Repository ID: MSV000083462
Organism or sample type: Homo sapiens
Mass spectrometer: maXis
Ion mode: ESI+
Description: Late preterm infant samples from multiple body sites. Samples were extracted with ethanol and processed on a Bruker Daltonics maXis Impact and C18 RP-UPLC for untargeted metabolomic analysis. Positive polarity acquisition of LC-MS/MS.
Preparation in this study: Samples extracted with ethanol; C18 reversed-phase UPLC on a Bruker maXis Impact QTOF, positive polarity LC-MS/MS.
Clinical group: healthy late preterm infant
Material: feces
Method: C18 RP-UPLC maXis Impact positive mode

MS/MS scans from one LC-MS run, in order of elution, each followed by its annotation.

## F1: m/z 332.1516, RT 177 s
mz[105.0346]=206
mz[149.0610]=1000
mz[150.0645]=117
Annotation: Best structure, with high confidence: Diethylene glycol dibenzoate, O=C(OCCOCCOC(=O)c1ccccc1)c1ccccc1 (C18H18O5, [M+NH4]+). Class: Benzene and substituted derivatives.
Annotated peaks: 105.0346 C7H5O+ benzoyl; 149.0610 C9H9O2+ (*CCOC(=O)c1ccccc1)
Candidates for C18H18O5 [M+NH4]+, with the chance of each: 97% Diethylene glycol dibenzoate, O=C(OCCOCCOC(=O)c1ccccc1)c1ccccc1; 3% something else

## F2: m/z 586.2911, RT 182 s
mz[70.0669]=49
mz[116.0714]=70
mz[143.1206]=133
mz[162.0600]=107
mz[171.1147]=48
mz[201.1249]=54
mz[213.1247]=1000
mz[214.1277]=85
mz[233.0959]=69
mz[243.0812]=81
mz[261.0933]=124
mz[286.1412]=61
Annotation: Ion C26H44N5O8S+, likely [M+H]+ of C26H43N5O8S; structure open. Class: Polypeptides.
Annotated peaks: 70.0669 C4H8N+; 116.0714 C5H10NO2+; 143.1206 C7H15N2O+; 162.0600 C6H12NO2S+; 171.1147 C8H15N2O2+; 201.1249 C9H17N2O3+; 213.1247 C10H17N2O3+

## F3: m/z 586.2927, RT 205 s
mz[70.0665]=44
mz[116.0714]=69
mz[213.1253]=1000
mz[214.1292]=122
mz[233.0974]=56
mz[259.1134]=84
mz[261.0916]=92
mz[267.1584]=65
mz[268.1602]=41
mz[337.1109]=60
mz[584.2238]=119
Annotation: Ion C26H44N5O8S+, likely [M+H]+ of C26H43N5O8S; structure open. Class: Polypeptides.
Annotated peaks: 70.0665 C4H8N+; 116.0714 C5H10NO2+; 213.1253 C10H17N2O3+

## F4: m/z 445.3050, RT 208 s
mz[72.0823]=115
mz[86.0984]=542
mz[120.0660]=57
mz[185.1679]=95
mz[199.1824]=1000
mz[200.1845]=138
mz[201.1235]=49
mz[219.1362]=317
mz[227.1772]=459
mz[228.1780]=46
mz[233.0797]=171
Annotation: Ion C21H41N4O6+, likely [M+H]+ of C21H40N4O6; structure open. Class: Polypeptides.
Annotated peaks: 72.0823 C4H10N+; 86.0984 C5H12N+; 120.0660 C4H10NO3+; 185.1679 C10H21N2O+; 199.1824 C11H23N2O+; 201.1235 C9H17N2O3+; 219.1362 C9H19N2O4+; 227.1772 C12H23N2O2+; 233.0797 C8H13N2O6+

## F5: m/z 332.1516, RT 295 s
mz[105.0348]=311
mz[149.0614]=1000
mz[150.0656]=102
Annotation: Best structure, with high confidence: Diethylene glycol dibenzoate, O=C(OCCOCCOC(=O)c1ccccc1)c1ccccc1 (C18H18O5, [M+NH4]+). Class: Benzene and substituted derivatives.
Annotated peaks: 105.0348 C7H5O+ benzoyl; 149.0614 C9H9O2+ (*CCOC(=O)c1ccccc1)
Candidates for C18H18O5 [M+NH4]+, with the chance of each: 97% Diethylene glycol dibenzoate, O=C(OCCOCCOC(=O)c1ccccc1)c1ccccc1; 3% something else

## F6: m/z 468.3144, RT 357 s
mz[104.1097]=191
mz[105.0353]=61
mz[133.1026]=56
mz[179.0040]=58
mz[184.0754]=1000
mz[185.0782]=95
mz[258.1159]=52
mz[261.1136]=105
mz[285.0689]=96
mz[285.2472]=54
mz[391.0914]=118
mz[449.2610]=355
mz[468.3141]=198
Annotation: Composition C22H47NO7P+; not identified further. Class: Glycerophospholipids.
Annotated peaks: 104.1097 C5H14NO+; 105.0353 C7H5O+; 133.1026 C10H13+; 261.1136 C8H22O7P+; 468.3141 C22H47NO7P+ (precursor)

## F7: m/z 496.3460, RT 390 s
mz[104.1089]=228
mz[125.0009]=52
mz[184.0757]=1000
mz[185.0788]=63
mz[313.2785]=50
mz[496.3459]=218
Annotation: Composition C24H51NO7P+; not identified further. Class: Glycerophospholipids.
Annotated peaks: 104.1089 C5H14NO+; 125.0009 C2H6O4P+; 496.3459 C24H51NO7P+ (precursor)

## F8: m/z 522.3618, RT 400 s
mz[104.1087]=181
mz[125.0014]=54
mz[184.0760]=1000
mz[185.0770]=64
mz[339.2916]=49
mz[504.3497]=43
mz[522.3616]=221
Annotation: Composition C26H53NO7P+; not identified further. Class: Glycerophospholipids.
Annotated peaks: 104.1087 C5H14NO+; 125.0014 C2H6O4P+; 339.2916 C21H39O3+; 504.3497 C26H51NO6P+ (loss of H2O); 522.3616 C26H53NO7P+ (precursor)

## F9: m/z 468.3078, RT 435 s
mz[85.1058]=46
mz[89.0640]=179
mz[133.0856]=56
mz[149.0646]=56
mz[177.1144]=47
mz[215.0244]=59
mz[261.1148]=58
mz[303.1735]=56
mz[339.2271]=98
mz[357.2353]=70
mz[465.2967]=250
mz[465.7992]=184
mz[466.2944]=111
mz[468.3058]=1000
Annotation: Not annotated.

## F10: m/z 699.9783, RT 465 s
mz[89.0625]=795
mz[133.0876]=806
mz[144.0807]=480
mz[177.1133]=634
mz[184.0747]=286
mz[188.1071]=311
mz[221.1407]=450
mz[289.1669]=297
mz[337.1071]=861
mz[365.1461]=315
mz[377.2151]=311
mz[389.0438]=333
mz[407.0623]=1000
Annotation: C18H21BrFKN5O16+ fits the precursor and fragments; [M+K]+ of C18H21BrFN5O16. Structure not assigned.
Annotated peaks: 144.0807 C10H10N+

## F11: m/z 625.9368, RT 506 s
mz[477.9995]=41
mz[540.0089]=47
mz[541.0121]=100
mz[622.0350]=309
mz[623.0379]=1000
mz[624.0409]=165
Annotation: No confident match or formula.

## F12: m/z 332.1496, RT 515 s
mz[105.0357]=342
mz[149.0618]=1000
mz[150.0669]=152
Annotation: Best structure, with high confidence: Diethylene glycol dibenzoate, O=C(OCCOCCOC(=O)c1ccccc1)c1ccccc1 (C18H18O5, [M+NH4]+). Class: Benzene and substituted derivatives.
Annotated peaks: 105.0357 C7H5O+ benzoyl; 149.0618 C9H9O2+ (*CCOC(=O)c1ccccc1)
Candidates for C18H18O5 [M+NH4]+, with the chance of each: 97% Diethylene glycol dibenzoate, O=C(OCCOCCOC(=O)c1ccccc1)c1ccccc1; 3% something else

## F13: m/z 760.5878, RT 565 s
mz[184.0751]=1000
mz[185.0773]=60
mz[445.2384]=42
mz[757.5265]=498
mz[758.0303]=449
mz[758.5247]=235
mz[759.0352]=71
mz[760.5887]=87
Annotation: [M+H]+ of PC 34:1, C42H82NO8P (rule-based lipid annotation).
